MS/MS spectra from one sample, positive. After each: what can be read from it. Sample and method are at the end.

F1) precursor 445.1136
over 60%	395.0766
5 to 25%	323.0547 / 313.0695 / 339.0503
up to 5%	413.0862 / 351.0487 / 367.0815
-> Ion formula probably C22H21O10+. RT 238 s.
Assigned peaks: 413.0862: C21H17O9+ (CH4O lost) | 395.0766: C21H15O8+ (CH6O2 lost) | 351.0487: C19H11O7+ (C3H10O3 lost) | 339.0503: C18H11O7+ | 323.0547: C18H11O6+ | 313.0695: C17H13O6+

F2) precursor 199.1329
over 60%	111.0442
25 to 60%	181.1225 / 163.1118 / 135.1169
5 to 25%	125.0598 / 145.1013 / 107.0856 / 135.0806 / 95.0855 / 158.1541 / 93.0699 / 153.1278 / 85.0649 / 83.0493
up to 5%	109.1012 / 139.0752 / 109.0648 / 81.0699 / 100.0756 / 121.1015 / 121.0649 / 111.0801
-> Ion formula C11H19O3+; adduct and structure open. RT 242 s.
Assigned peaks: 181.1225: C11H17O2+ (H2O lost) | 163.1118: C11H15O+ (2 H2O lost) | 153.1278: C10H17O+ (CH2O2 lost) | 145.1013: C11H13+ (3 H2O lost) | 135.1169: C10H15+ (CH2O2 + H2O lost) | 135.0806: C9H11O+ (C2H8O2 lost) | 125.0598: C7H9O2+ (C4H10O lost) | 111.0442: C6H7O2+ (C5H12O lost) | 109.1012: C8H13+ (C3H6O3 lost) | 107.0856: C8H11+ (C3H8O3 lost) | 95.0855: C7H11+ | 93.0699: C7H9+ | 85.0649: C5H9O+ | 83.0493: C5H7O+

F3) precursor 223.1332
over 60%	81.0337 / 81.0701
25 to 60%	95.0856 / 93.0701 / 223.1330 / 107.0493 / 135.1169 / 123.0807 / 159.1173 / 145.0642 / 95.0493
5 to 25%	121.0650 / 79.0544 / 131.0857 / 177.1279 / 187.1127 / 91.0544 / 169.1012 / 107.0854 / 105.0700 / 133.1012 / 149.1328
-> Ion formula C13H19O3+; adduct and structure open. RT 242 s.
Assigned peaks: 223.1330: C13H19O3+ precursor | 187.1127: C13H15O+ (2 H2O lost) | 177.1279: C12H17O+ (CH2O2 lost) | 169.1012: C13H13+ (3 H2O lost) | 159.1173: C12H15+ (CH2O2 + H2O lost) | 149.1328: C11H17+ (C2H2O3 lost) | 145.0642: C10H9O+ (C3H10O2 lost) | 135.1169: C10H15+ (C3H4O3 lost) | 133.1012: C10H13+ (C3H6O3 lost) | 131.0857: C10H11+ (C3H8O3 lost) | 123.0807: C8H11O+ | 121.0650: C8H9O+ | 107.0854: C8H11+ | 107.0493: C7H7O+ | 105.0700: C8H9+ | 95.0856: C7H11+ | 95.0493: C6H7O+ | 93.0701: C7H9+ | 91.0544: C7H7+ | 81.0701: C6H9+ | 81.0337: C5H5O+ | 79.0544: C6H7+

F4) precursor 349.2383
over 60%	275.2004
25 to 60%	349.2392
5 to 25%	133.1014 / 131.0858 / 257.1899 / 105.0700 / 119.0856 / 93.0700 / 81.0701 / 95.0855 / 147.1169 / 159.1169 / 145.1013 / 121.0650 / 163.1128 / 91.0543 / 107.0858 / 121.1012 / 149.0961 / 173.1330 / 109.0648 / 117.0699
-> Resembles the [M+H-2H2O]+ spectrum of FA 18:2;O3 (m/z 293.2111); the precursor differs by +C3H4O. Ion formula C21H33O4+. The formula is firmer than the structure. RT 244 s.
Assigned peaks: 349.2392: C21H33O4+ precursor | 275.2004: C18H27O2+ (C3H6O2 lost) | 257.1899: C18H25O+ (C3H8O3 lost) | 173.1330: C13H17+ | 163.1128: C11H15O+ | 159.1169: C12H15+ | 149.0961: C10H13O+ | 147.1169: C11H15+ | 145.1013: C11H13+ | 133.1014: C10H13+ | 131.0858: C10H11+ | 121.1012: C9H13+ | 121.0650: C8H9O+ | 119.0856: C9H11+ | 117.0699: C9H9+ | 109.0648: C7H9O+ | 107.0858: C8H11+ | 105.0700: C8H9+ | 95.0855: C7H11+ | 93.0700: C7H9+ | 91.0543: C7H7+ | 81.0701: C6H9+

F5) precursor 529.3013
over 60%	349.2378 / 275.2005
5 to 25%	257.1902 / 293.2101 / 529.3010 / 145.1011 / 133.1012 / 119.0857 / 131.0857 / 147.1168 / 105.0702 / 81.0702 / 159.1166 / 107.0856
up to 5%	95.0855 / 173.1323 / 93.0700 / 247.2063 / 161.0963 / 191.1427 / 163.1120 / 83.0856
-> C27H45O10+; most likely C27H44O10 as [M+H]+. No structure assigned. RT 244 s.
Assigned peaks: 529.3010: C27H45O10+ precursor | 349.2378: C21H33O4+ | 293.2101: C18H29O3+ | 275.2005: C18H27O2+ | 257.1902: C18H25O+ | 173.1323: C13H17+ | 159.1166: C12H15+ | 147.1168: C11H15+ | 145.1011: C11H13+ | 133.1012: C10H13+ | 131.0857: C10H11+ | 119.0857: C9H11+ | 107.0856: C8H11+ | 105.0702: C8H9+ | 95.0855: C7H11+ | 81.0702: C6H9+
Ranked candidates for C27H44O10 [M+H]+: CCC=CCC1C(=O)C=CC1CCCCCCCC(=O)OCC(O)COC1OC(CO)C(O)C(O)C1O: 13% | none of these: 87%

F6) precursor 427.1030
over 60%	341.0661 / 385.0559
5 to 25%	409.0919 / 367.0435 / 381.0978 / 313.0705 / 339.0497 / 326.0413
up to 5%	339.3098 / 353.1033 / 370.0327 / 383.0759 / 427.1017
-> Ion formula C22H19O9+; adduct and structure open. RT 245 s.
Assigned peaks: 427.1017: C22H19O9+ precursor | 409.0919: C22H17O8+ (H2O lost) | 385.0559: C19H13O9+ (C3H6 lost) | 381.0978: C21H17O7+ (CH2O2 lost) | 367.0435: C19H11O8+ (C3H8O lost) | 341.0661: C18H13O7+ (C4H6O2 lost) | 339.0497: C18H11O7+ (C4H8O2 lost) | 313.0705: C17H13O6+

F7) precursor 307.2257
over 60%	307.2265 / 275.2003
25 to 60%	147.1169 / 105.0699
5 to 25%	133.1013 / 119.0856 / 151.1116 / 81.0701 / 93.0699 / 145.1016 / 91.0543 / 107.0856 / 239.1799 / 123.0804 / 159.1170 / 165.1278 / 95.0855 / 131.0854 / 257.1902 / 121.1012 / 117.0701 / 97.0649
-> Ion formula C19H31O3+; adduct and structure open. RT 245 s.
Assigned peaks: 307.2265: C19H31O3+ precursor | 275.2003: C18H27O2+ (CH4O lost) | 257.1902: C18H25O+ (CH6O2 lost) | 239.1799: C18H23+ (CH8O3 lost) | 165.1278: C11H17O+ | 159.1170: C12H15+ | 151.1116: C10H15O+ | 147.1169: C11H15+ | 145.1016: C11H13+ | 133.1013: C10H13+ | 131.0854: C10H11+ | 123.0804: C8H11O+ | 121.1012: C9H13+ | 119.0856: C9H11+ | 117.0701: C9H9+ | 107.0856: C8H11+ | 105.0699: C8H9+ | 97.0649: C6H9O+ | 95.0855: C7H11+ | 93.0699: C7H9+ | 91.0543: C7H7+ | 81.0701: C6H9+

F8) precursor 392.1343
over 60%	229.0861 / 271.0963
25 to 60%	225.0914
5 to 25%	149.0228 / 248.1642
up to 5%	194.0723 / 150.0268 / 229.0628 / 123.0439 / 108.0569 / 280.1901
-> Ion formula probably C19H22NO8+. RT 246 s.
Assigned peaks: 271.0963: C16H15O4+ | 229.0861: C14H13O3+ | 225.0914: C15H13O2+ | 149.0228: C8H5O3+

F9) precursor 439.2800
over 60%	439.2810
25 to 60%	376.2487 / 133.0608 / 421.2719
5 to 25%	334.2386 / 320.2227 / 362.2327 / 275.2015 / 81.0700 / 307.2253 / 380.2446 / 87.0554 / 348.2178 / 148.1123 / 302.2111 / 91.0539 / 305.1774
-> Ion formula probably C23H39N2O6+. RT 248 s.
Assigned peaks: 439.2810: C23H39N2O6+ precursor | 421.2719: C23H37N2O5+ (H2O lost) | 380.2446: C21H34NO5+ (C2H5NO lost) | 376.2487: C22H34NO4+ (CH5NO2 lost) | 362.2327: C21H32NO4+ (C2H7NO2 lost) | 348.2178: C20H30NO4+ (C3H9NO2 lost) | 334.2386: C20H32NO3+ | 320.2227: C19H30NO3+ | 305.1774: C21H23NO+• | 302.2111: C19H28NO2+ | 275.2015: C18H27O2+ | 148.1123: C10H14N+ | 133.0608: C4H9N2O3+ | 91.0539: C7H7+ | 87.0554: C3H7N2O+ | 81.0700: C6H9+

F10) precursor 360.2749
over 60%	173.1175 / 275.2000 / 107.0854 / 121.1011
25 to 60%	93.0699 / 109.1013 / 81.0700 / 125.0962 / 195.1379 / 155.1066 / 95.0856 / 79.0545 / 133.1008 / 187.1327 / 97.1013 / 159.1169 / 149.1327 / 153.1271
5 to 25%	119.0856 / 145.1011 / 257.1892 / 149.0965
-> C19H38NO5+; most likely C19H34O5 as [M+NH4]+. No structure assigned. RT 253 s.
Assigned peaks: 275.2000: C18H27O2+ (CH11NO3 lost) | 257.1892: C18H25O+ | 195.1379: C12H19O2+ | 187.1327: C10H19O3+ | 173.1175: C9H17O3+ | 159.1169: C12H15+ | 155.1066: C9H15O2+ | 153.1271: C10H17O+ | 149.1327: C11H17+ | 149.0965: C10H13O+ | 145.1011: C11H13+ | 133.1008: C10H13+ | 125.0962: C8H13O+ | 121.1011: C9H13+ | 119.0856: C9H11+ | 109.1013: C8H13+ | 107.0854: C8H11+ | 97.1013: C7H13+ | 95.0856: C7H11+ | 93.0699: C7H9+ | 81.0700: C6H9+ | 79.0545: C6H7+

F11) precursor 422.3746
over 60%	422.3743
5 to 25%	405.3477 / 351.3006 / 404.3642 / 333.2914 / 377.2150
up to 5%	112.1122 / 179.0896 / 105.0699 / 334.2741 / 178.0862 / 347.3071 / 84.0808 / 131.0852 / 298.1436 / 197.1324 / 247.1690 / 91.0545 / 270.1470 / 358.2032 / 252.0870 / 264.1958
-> Ion formula C25H48N3O2+; adduct and structure open. RT 253 s.
Assigned peaks: 422.3743: C25H48N3O2+ precursor | 405.3477: C25H45N2O2+ (NH3 lost) | 404.3642: C25H46N3O+ (H2O lost) | 351.3006: C21H39N2O2+ (C4H9N lost) | 347.3071: C22H39N2O+ (C3H9NO lost) | 334.2741: C21H36NO2+ (C4H12N2 lost) | 333.2914: C21H37N2O+ (C4H11NO lost) | 197.1324: C15H17+ | 178.0862: C10H12NO2+ | 131.0852: C10H11+ | 112.1122: C7H14N+ | 105.0699: C8H9+ | 91.0545: C7H7+ | 84.0808: C5H10N+

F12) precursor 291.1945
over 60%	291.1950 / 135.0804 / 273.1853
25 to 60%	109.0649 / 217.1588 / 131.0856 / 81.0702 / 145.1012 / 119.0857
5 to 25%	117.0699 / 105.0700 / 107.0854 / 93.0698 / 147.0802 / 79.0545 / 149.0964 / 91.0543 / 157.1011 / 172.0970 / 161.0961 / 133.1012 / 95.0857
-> Level 3: related to the [M+H]+ ion of 8-[3-oxo-2-[(E)-pent-2-enyl]cyclopenten-1-yl]octanoic acid, CCC=CCC1=C(CCCCCCCC(=O)O)CCC1=O, with -H2 (-2.0157 Da). Ion C18H27O3+, neutral C18H26O3. The link is tentative. RT 255 s.
Assigned peaks: 291.1950: C18H27O3+ precursor | 273.1853: C18H25O2+ (H2O lost) | 161.0961: C11H13O+ | 157.1011: C12H13+ | 149.0964: C10H13O+ | 147.0802: C10H11O+ | 145.1012: C11H13+ | 135.0804: C9H11O+ | 133.1012: C10H13+ | 131.0856: C10H11+ | 119.0857: C9H11+ | 117.0699: C9H9+ | 109.0649: C7H9O+ | 107.0854: C8H11+ | 105.0700: C8H9+ | 95.0857: C7H11+ | 93.0698: C7H9+ | 91.0543: C7H7+ | 81.0702: C6H9+ | 79.0545: C6H7+

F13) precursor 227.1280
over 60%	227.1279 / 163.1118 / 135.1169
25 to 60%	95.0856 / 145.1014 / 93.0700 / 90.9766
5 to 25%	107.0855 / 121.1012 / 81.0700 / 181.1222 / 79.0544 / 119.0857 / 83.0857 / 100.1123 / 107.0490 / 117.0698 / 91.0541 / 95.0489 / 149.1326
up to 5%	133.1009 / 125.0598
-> Ion formula C12H19O4+; adduct and structure open. RT 256 s.
Assigned peaks: 227.1279: C12H19O4+ precursor | 181.1222: C11H17O2+ (CH2O2 lost) | 163.1118: C11H15O+ (CH2O2 + H2O lost) | 149.1326: C11H17+ (CH2O4 lost) | 145.1014: C11H13+ (CH6O4 lost) | 135.1169: C10H15+ (C2H4O4 lost) | 133.1009: C10H13+ (C2H6O4 lost) | 125.0598: C7H9O2+ | 121.1012: C9H13+ | 119.0857: C9H11+ | 117.0698: C9H9+ | 107.0855: C8H11+ | 107.0490: C7H7O+ | 95.0856: C7H11+ | 95.0489: C6H7O+ | 93.0700: C7H9+ | 91.0541: C7H7+ | 83.0857: C6H11+ | 81.0700: C6H9+ | 79.0544: C6H7+

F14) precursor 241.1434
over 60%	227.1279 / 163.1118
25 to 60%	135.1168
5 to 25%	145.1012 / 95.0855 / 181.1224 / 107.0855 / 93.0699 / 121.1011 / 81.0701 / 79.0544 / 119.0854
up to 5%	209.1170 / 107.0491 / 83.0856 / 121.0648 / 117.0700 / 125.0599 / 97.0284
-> C13H21O4+; most likely C13H20O4 as [M+H]+. No structure assigned. RT 256 s.
Assigned peaks: 227.1279: C12H19O4+ (CH2 lost) | 209.1170: C12H17O3+ (CH4O lost) | 181.1224: C11H17O2+ (C2H4O2 lost) | 163.1118: C11H15O+ (C2H6O3 lost) | 145.1012: C11H13+ (C2H8O4 lost) | 135.1168: C10H15+ | 121.1011: C9H13+ | 119.0854: C9H11+ | 107.0855: C8H11+ | 95.0855: C7H11+ | 93.0699: C7H9+ | 81.0701: C6H9+ | 79.0544: C6H7+

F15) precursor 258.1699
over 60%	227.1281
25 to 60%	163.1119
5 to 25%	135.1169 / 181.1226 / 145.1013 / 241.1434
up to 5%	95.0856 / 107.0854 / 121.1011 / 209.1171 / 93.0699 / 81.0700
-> Ion formula C13H24NO4+; adduct and structure open. RT 257 s.
Assigned peaks: 241.1434: C13H21O4+ (NH3 lost) | 227.1281: C12H19O4+ (CH5N lost) | 181.1226: C11H17O2+ (C2H7NO2 lost) | 163.1119: C11H15O+ (C2H9NO3 lost) | 145.1013: C11H13+ | 135.1169: C10H15+ | 107.0854: C8H11+ | 95.0856: C7H11+

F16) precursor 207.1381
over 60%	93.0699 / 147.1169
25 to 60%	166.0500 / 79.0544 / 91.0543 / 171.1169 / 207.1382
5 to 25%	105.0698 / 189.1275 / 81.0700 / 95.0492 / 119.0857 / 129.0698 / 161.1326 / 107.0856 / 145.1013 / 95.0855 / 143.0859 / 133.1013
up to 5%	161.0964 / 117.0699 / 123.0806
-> Ion formula C13H19O2+; adduct and structure open. RT 257 s.
Assigned peaks: 207.1382: C13H19O2+ precursor | 189.1275: C13H17O+ (H2O lost) | 171.1169: C13H15+ (2 H2O lost) | 161.1326: C12H17+ (CH2O2 lost) | 161.0964: C11H13O+ (C2H6O lost) | 147.1169: C11H15+ (C2H4O2 lost) | 145.1013: C11H13+ (C2H6O2 lost) | 143.0859: C11H11+ (C2H8O2 lost) | 133.1013: C10H13+ (C3H6O2 lost) | 129.0698: C10H9+ (C3H10O2 lost) | 123.0806: C8H11O+ (C5H8O lost) | 119.0857: C9H11+ (C4H8O2 lost) | 117.0699: C9H9+ (C4H10O2 lost) | 107.0856: C8H11+ | 105.0698: C8H9+ | 95.0855: C7H11+ | 95.0492: C6H7O+ | 93.0699: C7H9+ | 91.0543: C7H7+ | 81.0700: C6H9+ | 79.0544: C6H7+

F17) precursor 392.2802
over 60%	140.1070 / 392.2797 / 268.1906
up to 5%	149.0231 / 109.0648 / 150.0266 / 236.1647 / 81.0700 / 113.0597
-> Ion C23H38NO4+; neutral C23H37NO4, RDBE 6; structure open. RT 263 s.
Assigned peaks: 392.2797: C23H38NO4+ precursor | 268.1906: C15H26NO3+ | 149.0231: C8H5O3+ | 140.1070: C8H14NO+

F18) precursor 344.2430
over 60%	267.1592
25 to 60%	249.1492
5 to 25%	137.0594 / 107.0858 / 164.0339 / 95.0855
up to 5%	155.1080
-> C18H34NO5+; most likely C18H30O5 as [M+NH4]+. No structure assigned. RT 269 s.
Assigned peaks: 267.1592: C15H23O4+ (C3H11NO lost) | 249.1492: C15H21O3+ (C3H13NO2 lost) | 137.0594: C8H9O2+ | 107.0858: C8H11+ | 95.0855: C7H11+

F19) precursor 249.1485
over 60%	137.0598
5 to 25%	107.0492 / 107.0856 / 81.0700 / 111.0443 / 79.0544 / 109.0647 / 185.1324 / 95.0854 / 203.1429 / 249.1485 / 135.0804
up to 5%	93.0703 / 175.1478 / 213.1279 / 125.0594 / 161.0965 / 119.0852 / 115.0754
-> Ion formula C15H21O3+; adduct and structure open. Possibly an in-source product of F18. RT 270 s.
Assigned peaks: 249.1485: C15H21O3+ precursor | 203.1429: C14H19O+ (CH2O2 lost) | 185.1324: C14H17+ (CH2O2 + H2O lost) | 137.0598: C8H9O2+ | 135.0804: C9H11O+ | 111.0443: C6H7O2+ | 109.0647: C7H9O+ | 107.0856: C8H11+ | 107.0492: C7H7O+ | 95.0854: C7H11+ | 93.0703: C7H9+ | 81.0700: C6H9+ | 79.0544: C6H7+

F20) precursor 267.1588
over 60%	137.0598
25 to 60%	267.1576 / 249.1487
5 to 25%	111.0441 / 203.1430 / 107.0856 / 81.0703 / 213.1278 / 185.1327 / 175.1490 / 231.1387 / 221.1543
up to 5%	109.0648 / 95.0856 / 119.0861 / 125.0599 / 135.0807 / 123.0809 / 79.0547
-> Ion formula C15H23O4+; adduct and structure open. Co-elutes with F18, which gives this ion as a fragment: possibly formed in the source. RT 271 s.
Assigned peaks: 267.1576: C15H23O4+ precursor | 249.1487: C15H21O3+ (H2O lost) | 231.1387: C15H19O2+ (2 H2O lost) | 221.1543: C14H21O2+ (CH2O2 lost) | 213.1278: C15H17O+ (3 H2O lost) | 203.1430: C14H19O+ (CH2O2 + H2O lost) | 185.1327: C14H17+ (CH6O4 lost) | 175.1490: C13H19+ (C2H4O4 lost) | 137.0598: C8H9O2+ | 111.0441: C6H7O2+ | 109.0648: C7H9O+ | 107.0856: C8H11+ | 81.0703: C6H9+

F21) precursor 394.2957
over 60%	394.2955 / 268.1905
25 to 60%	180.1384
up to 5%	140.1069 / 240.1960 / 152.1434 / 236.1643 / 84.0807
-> The ion is best explained as C23H40NO4+. RT 271 s.
Assigned peaks: 394.2955: C23H40NO4+ precursor | 268.1905: C15H26NO3+ | 180.1384: C11H18NO+ | 140.1069: C8H14NO+

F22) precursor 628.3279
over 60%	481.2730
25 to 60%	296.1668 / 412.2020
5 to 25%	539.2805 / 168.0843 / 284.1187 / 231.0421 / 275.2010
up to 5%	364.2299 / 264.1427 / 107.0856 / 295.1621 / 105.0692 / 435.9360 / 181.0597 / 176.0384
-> No confident match or formula. RT 273 s.

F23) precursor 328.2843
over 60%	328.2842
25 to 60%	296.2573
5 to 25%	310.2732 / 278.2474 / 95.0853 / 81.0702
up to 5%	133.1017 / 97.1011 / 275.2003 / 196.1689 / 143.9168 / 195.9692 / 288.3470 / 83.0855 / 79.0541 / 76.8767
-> Ion formula C19H38NO3+; adduct and structure open. RT 275 s.
Assigned peaks: 328.2842: C19H38NO3+ precursor | 310.2732: C19H36NO2+ (H2O lost) | 296.2573: C18H34NO2+ (CH4O lost) | 278.2474: C18H32NO+ (CH6O2 lost) | 196.1689: C12H22NO+ | 133.1017: C10H13+ | 97.1011: C7H13+ | 95.0853: C7H11+ | 83.0855: C6H11+ | 81.0702: C6H9+ | 79.0541: C6H7+
Ranked candidates for C19H37NO3 [M+H]+: methyl 12-(5-hydroxy-6-methylpiperidin-2-yl)dodecanoate, COC(=O)CCCCCCCCCCCC1CCC(O)C(C)N1: 8% | CCCCCCC(O)CC1NC1CCCCCCCC(=O)OC: 3% | none of these: 89%

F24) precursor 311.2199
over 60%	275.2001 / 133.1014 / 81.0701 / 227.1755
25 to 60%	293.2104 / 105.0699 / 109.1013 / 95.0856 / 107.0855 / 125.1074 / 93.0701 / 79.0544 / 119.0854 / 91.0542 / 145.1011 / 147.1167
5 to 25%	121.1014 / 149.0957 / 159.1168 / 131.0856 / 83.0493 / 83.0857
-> Ion formula C18H31O4+; adduct and structure open. Class: Fatty Acyls. RT 284 s.
Assigned peaks: 293.2104: C18H29O3+ (H2O lost) | 275.2001: C18H27O2+ (2 H2O lost) | 159.1168: C12H15+ | 149.0957: C10H13O+ | 147.1167: C11H15+ | 145.1011: C11H13+ | 133.1014: C10H13+ | 131.0856: C10H11+ | 121.1014: C9H13+ | 119.0854: C9H11+ | 109.1013: C8H13+ | 107.0855: C8H11+ | 105.0699: C8H9+ | 95.0856: C7H11+ | 93.0701: C7H9+ | 91.0542: C7H7+ | 83.0857: C6H11+ | 83.0493: C5H7O+ | 81.0701: C6H9+ | 79.0544: C6H7+

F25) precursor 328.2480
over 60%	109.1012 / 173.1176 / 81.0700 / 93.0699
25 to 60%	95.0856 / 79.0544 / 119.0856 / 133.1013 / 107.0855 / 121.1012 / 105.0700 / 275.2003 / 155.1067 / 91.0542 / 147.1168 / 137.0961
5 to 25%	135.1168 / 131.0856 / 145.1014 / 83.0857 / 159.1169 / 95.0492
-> C18H34NO4+; most likely C18H30O4 as [M+NH4]+. No structure assigned. RT 285 s.
Assigned peaks: 275.2003: C18H27O2+ (2 H2O + NH3 lost) | 173.1176: C9H17O3+ | 159.1169: C12H15+ | 155.1067: C9H15O2+ | 147.1168: C11H15+ | 145.1014: C11H13+ | 137.0961: C9H13O+ | 135.1168: C10H15+ | 133.1013: C10H13+ | 131.0856: C10H11+ | 121.1012: C9H13+ | 119.0856: C9H11+ | 109.1012: C8H13+ | 107.0855: C8H11+ | 105.0700: C8H9+ | 95.0856: C7H11+ | 95.0492: C6H7O+ | 93.0699: C7H9+ | 91.0542: C7H7+ | 83.0857: C6H11+ | 81.0700: C6H9+ | 79.0544: C6H7+

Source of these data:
Species: Zea mays
Instrument: Q-Exactive
Preparation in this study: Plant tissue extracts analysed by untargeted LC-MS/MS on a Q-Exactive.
Treatment: uninoculated control
Time: time point T4
Material: sprout
Project: Corn Time Laps II
MassIVE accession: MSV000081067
